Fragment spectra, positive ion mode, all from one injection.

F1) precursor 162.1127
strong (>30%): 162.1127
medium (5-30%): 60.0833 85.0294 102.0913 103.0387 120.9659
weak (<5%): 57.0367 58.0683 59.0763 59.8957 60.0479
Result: Ion formula C7H16NO3+; adduct and structure open. Likely class: Organonitrogen compounds. RT 0.3 min.
Assigned peaks: 85.0294 = C4H5O2+ loss of C3H11NO; 102.0913 = C5H12NO+ loss of C2H4O2; 103.0387 = C4H7O3+ loss of C3H9N; 162.1127 = C7H16NO3+ (precursor)

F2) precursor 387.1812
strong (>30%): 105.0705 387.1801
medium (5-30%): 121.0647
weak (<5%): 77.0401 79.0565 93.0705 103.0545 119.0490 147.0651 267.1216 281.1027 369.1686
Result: Likely formula C22H26O6 ([M+H]+, ion C22H27O6+). RT 0.5 min.
Assigned peaks: 105.0705 = C8H9+; 121.0647 = C8H9O+; 387.1801 = C22H27O6+ (precursor)
Possible structures for C22H26O6 [M+H]+ (probability): Cc1ccc(C2OC3COC(c4ccc(C)cc4)OC3C(C(O)CO)O2)cc1: 0.51; Cc1ccc(C2OCC(C3OC(c4ccc(C)cc4)OC3C(O)CO)O2)cc1: 0.05; Cc1ccc(C2OCC(C(O)C(O)C3COC(c4ccc(C)cc4)O3)O2)cc1: 0.04; none of these: 0.40

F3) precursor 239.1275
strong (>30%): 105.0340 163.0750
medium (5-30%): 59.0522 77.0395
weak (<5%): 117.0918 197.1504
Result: Likely formula C13H18O4 ([M+H]+, ion C13H19O4+). Likely class: Benzene and substituted derivatives. RT 0.5 min.
Assigned peaks: 77.0395 = C6H5+; 105.0340 = C7H5O+; 163.0750 = C10H11O2+ loss of C3H8O2
Possible structures for C13H18O4 [M+H]+ (probability): 1-(2-hydroxypropoxy)propan-2-yl benzoate, CC(O)COCC(C)OC(=O)c1ccccc1: 0.30; 3-(3-hydroxypropoxy)propyl benzoate, O=C(OCCCOCCCO)c1ccccc1: 0.12; 2-(2-hydroxypropoxy)propyl benzoate, CC(O)COC(C)COC(=O)c1ccccc1: 0.06; 1-(1-hydroxypropan-2-yloxy)propan-2-yl benzoate, CC(CO)OCC(C)OC(=O)c1ccccc1: 0.06; 2-(1-hydroxypropan-2-yloxy)propyl benzoate, CC(CO)OC(C)COC(=O)c1ccccc1: 0.03; none of these: 0.43

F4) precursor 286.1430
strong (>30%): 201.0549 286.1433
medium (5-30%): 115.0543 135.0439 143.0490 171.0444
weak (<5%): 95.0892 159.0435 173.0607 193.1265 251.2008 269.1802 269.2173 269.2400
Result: Neutral formula C17H19NO3 ([M+H]+); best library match Piperine, SMILES O=C(C=CC=Cc1ccc2c(c1)OCO2)N1CCCCC1. Belongs to Alkaloids and derivatives. RT 0.6 min.
Assigned peaks: 115.0543 = C9H7+; 135.0439 = C8H7O2+; 143.0490 = C10H7O+; 159.0435 = C10H7O2+; 171.0444 = C11H7O2+; 173.0607 = C11H9O2+ (piece *C=CC=Cc1ccc2c(c1)OCO2); 201.0549 = C12H9O3+ (piece *C(=O)C=CC=Cc1ccc2c(c1)OCO2); 286.1433 = C17H20NO3+ (precursor)

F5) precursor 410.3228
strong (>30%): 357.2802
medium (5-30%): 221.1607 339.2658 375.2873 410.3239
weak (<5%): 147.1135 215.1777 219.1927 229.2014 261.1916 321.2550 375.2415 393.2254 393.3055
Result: [M+NH4]+ of C24H40O4: ChenoDeoxyCholic acid, CC(CCC(=O)O)C1CCC2C3C(O)CC4CC(O)CCC4(C)C3CCC12C, or an isomer much like it. Likely class: Steroids and steroid derivatives. RT 0.6 min.
Assigned peaks: 339.2658 = C24H35O+ loss of H9NO3; 357.2802 = C24H37O2+ loss of 2 H2O + NH3; 375.2873 = C24H39O3+ loss of H2O + NH3; 410.3239 = C24H44NO4+ (precursor)
Possible structures for C24H40O4 [M+NH4]+ (probability): Deoxycholic acid, CC(CCC(=O)O)C1CCC2C3CCC4CC(O)CCC4(C)C3CC(O)C12C: 0.30; ChenoDeoxyCholic acid, CC(CCC(=O)O)C1CCC2C3C(O)CC4CC(O)CCC4(C)C3CCC12C: 0.11; Hyodeoxycholic acid, CC(CCC(=O)O)C1CCC2C3CC(O)C4CC(O)CCC4(C)C3CCC12C: 0.09; 11beta,12beta-Dihydroxy-5beta-cholan-24-oic Acid, CC(CCC(=O)O)C1CCC2C3CCC4CCCCC4(C)C3C(O)C(O)C12C: 0.05; CC(CCC(=O)O)C1CCC2C3CCC4CC(O)CCC4(C)C3C(O)CC12C: 0.05; none of these: 0.40

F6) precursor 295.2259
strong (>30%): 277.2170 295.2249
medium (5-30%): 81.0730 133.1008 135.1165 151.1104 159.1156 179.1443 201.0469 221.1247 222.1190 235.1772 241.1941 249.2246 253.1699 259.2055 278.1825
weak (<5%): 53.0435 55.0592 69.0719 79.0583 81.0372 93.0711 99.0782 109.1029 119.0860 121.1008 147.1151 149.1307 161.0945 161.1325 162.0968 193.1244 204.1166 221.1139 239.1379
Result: Likely formula C18H30O3 ([M+H]+, ion C18H31O3+). Likely class: Fatty Acyls. RT 0.7 min.
Assigned peaks: 119.0860 = C9H11+; 121.1008 = C9H13+; 133.1008 = C10H13+; 135.1165 = C10H15+; 161.1325 = C12H17+; 241.1941 = C18H25+ loss of 3 H2O; 259.2055 = C18H27O+ loss of 2 H2O; 277.2170 = C18H29O2+ loss of H2O; 295.2249 = C18H31O3+ (precursor)

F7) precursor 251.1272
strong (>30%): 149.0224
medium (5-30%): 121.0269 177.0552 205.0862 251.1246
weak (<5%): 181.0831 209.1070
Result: Likely formula C14H18O4 ([M+H]+, ion C14H19O4+). Likely class: Benzene and substituted derivatives. RT 0.8 min.
Assigned peaks: 149.0224 = C8H5O3+; 177.0552 = C10H9O3+ loss of C4H10O; 205.0862 = C12H13O3+ loss of C2H6O
Possible structures for C14H18O4 [M+H]+ (probability): 2-O-butyl 1-O-ethyl benzene-1,2-dicarboxylate, CCCCOC(=O)c1ccccc1C(=O)OCC: 0.20; none of these: 0.80

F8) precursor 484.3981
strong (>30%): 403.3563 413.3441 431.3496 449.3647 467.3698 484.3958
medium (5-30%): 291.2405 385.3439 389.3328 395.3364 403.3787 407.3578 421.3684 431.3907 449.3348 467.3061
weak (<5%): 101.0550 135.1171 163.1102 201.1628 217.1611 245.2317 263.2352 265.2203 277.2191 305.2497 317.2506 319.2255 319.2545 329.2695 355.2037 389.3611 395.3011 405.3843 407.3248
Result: Ion formula probably C28H54NO5+. RT 1.0 min.
Assigned peaks: 385.3439 = C27H45O+ loss of CH9NO4; 403.3563 = C27H47O2+ loss of CH7NO3; 403.3787 = C24H51O4+ loss of C4H3NO; 413.3441 = C28H45O2+ loss of H9NO3; 421.3684 = C27H49O3+ loss of CH5NO2; 431.3496 = C28H47O3+ loss of 2 H2O + NH3; 449.3647 = C28H49O4+ loss of H2O + NH3; 467.3698 = C28H51O5+ loss of NH3; 484.3958 = C28H54NO5+ (precursor)

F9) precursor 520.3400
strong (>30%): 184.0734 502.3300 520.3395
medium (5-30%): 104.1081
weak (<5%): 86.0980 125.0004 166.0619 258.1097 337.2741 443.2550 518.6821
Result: LPC 18:2, C26H50NO7P, [M+H]+; lysophosphatidylcholine by its class-specific fragments. RT 1.3 min.
Assigned peaks: 104.1081 = C5H14NO+; 125.0004 = C2H6O4P+; 184.0734 = C5H15NO4P+; 258.1097 = C8H21NO6P+; 337.2741 = C21H37O3+; 502.3300 = C26H49NO6P+ loss of H2O; 520.3395 = C26H51NO7P+ (precursor)

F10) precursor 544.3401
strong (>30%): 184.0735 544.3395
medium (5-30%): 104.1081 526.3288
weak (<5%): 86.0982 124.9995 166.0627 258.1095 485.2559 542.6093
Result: Lipid: LPC 20:4 (C28H50NO7P, [M+H]+). RT 1.3 min.
Assigned peaks: 104.1081 = C5H14NO+; 124.9995 = C2H6O4P+; 184.0735 = C5H15NO4P+; 526.3288 = C28H49NO6P+ loss of H2O; 544.3395 = C28H51NO7P+ (precursor)

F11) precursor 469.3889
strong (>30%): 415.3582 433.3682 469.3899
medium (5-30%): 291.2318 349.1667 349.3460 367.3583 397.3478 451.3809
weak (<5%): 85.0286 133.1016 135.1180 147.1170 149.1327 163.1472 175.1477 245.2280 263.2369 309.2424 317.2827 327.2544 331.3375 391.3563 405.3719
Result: Likely formula C28H52O5 ([M+H]+, ion C28H53O5+). RT 1.4 min.
Assigned peaks: 263.2369 = C18H31O+; 309.2424 = C19H33O3+; 331.3375 = C24H43+; 349.3460 = C24H45O+; 367.3583 = C24H47O2+; 397.3478 = C28H45O+ loss of H8O4; 405.3719 = C27H49O2+ loss of CH2O2 + H2O; 415.3582 = C28H47O2+ loss of 3 H2O; 433.3682 = C28H49O3+ loss of 2 H2O; 451.3809 = C28H51O4+ loss of H2O; 469.3899 = C28H53O5+ (precursor)

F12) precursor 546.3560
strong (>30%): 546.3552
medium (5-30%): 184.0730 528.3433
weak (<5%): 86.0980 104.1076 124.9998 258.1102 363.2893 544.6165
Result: Lipid: LPC 20:3 (C28H52NO7P, [M+H]+). The chain is known only by its carbons and double bonds. RT 1.5 min.
Assigned peaks: 104.1076 = C5H14NO+; 124.9998 = C2H6O4P+; 184.0730 = C5H15NO4P+; 528.3433 = C28H51NO6P+ loss of H2O; 546.3552 = C28H53NO7P+ (precursor)

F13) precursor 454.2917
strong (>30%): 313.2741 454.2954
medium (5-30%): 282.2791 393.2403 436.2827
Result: Fragments are those of a lysophosphatidylethanolamine. Mass fits LPE 16:0, C21H44NO7P, as [M+H]+. RT 1.6 min.
Assigned peaks: 282.2791 = C18H36NO+; 313.2741 = C19H37O3+; 393.2403 = C19H38O6P+ loss of C2H7NO; 436.2827 = C21H43NO6P+ loss of H2O; 454.2954 = C21H45NO7P+ (precursor)

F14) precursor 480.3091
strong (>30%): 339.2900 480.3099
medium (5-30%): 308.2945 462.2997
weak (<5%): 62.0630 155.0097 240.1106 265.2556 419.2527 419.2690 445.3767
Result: lysophosphatidylethanolamine; LPE 18:1; C23H46NO7P; [M+H]+. The chain is known only by its carbons and double bonds. RT 1.7 min.
Assigned peaks: 308.2945 = C20H38NO+; 339.2900 = C21H39O3+; 462.2997 = C23H45NO6P+ loss of H2O; 480.3099 = C23H47NO7P+ (precursor)

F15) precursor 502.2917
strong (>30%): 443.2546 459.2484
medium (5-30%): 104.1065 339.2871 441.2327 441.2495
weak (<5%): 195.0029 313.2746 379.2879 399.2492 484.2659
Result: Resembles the [M+Na]+ spectrum of LPE 18:0 (m/z 504.3061); the precursor differs by -H2. 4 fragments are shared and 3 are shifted. Likely C23H46NO7P, observed as [M+Na]+. The link is tentative. RT 1.8 min.
Assigned peaks: 104.1065 = C5H14NO+; 195.0029 = C3H9NaO6P+; 459.2484 = C21H41NaO7P+ loss of C2H5N

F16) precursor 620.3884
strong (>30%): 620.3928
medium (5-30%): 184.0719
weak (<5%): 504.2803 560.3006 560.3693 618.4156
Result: Ion formula C31H59NO9P+; adduct and structure open. Likely class: Glycerophospholipids. RT 1.8 min.
Assigned peaks: 184.0719 = C5H15NO4P+; 620.3928 = C31H59NO9P+ (precursor)

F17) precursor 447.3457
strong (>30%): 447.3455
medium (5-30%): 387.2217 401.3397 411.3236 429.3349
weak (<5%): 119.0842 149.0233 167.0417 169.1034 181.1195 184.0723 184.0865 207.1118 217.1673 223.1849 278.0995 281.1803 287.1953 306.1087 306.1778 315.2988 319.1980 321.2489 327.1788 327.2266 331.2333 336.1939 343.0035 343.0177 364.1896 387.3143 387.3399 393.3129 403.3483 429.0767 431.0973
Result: Ion formula C28H47O4+; adduct and structure open. Likely class: Steroids and steroid derivatives. RT 1.9 min.
Assigned peaks: 149.0233 = C8H5O3+; 184.0723 = C9H12O4+•; 393.3129 = C28H41O+ loss of 3 H2O; 401.3397 = C27H45O2+ loss of CH2O2; 411.3236 = C28H43O2+ loss of 2 H2O; 429.3349 = C28H45O3+ loss of H2O; 447.3455 = C28H47O4+ (precursor)
Possible structures for C28H46O4 [M+H]+ (probability): Ganocalidophin C, CC(CCC(C)C(C)(C)O)C1CCC2(O)C3=CC(=O)C4CC(O)CCC4(C)C3CCC12C: 0.15; 3,5,9-Trihydroxyergost-7-en-6-one, CC(C)C(C)CCC(C)C1CCC2C3=CC(=O)C4(O)CC(O)CCC4(C)C3(O)CCC21C: 0.06; CC(C)C(C)CCC(C)C1CCC2(O)C3=CC(=O)C4CC(O)C(O)CC4(C)C3CCC12C: 0.04; none of these: 0.75

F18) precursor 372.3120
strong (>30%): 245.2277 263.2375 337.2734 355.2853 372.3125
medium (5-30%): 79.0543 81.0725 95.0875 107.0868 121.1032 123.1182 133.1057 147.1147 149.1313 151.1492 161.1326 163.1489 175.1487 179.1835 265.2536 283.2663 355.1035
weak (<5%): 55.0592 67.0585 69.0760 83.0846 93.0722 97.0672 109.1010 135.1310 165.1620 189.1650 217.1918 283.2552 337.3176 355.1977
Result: Lipid MG 18:2 (C21H38O4, [M+NH4]+); chains and positions are not fixed. RT 2.2 min.
Assigned peaks: 79.0543 = C6H7+; 109.1010 = C8H13+; 149.1313 = C11H17+; 151.1492 = C11H19+; 161.1326 = C12H17+; 163.1489 = C12H19+; 175.1487 = C13H19+; 189.1650 = C14H21+; 245.2277 = C18H29+; 263.2375 = C18H31O+; 265.2536 = C18H33O+; 337.2734 = C21H37O3+ loss of H2O + NH3; 355.2853 = C21H39O4+ loss of NH3; 372.3125 = C21H42NO4+ (precursor)

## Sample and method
Organism: Homo sapiens
Material: plasma
Project: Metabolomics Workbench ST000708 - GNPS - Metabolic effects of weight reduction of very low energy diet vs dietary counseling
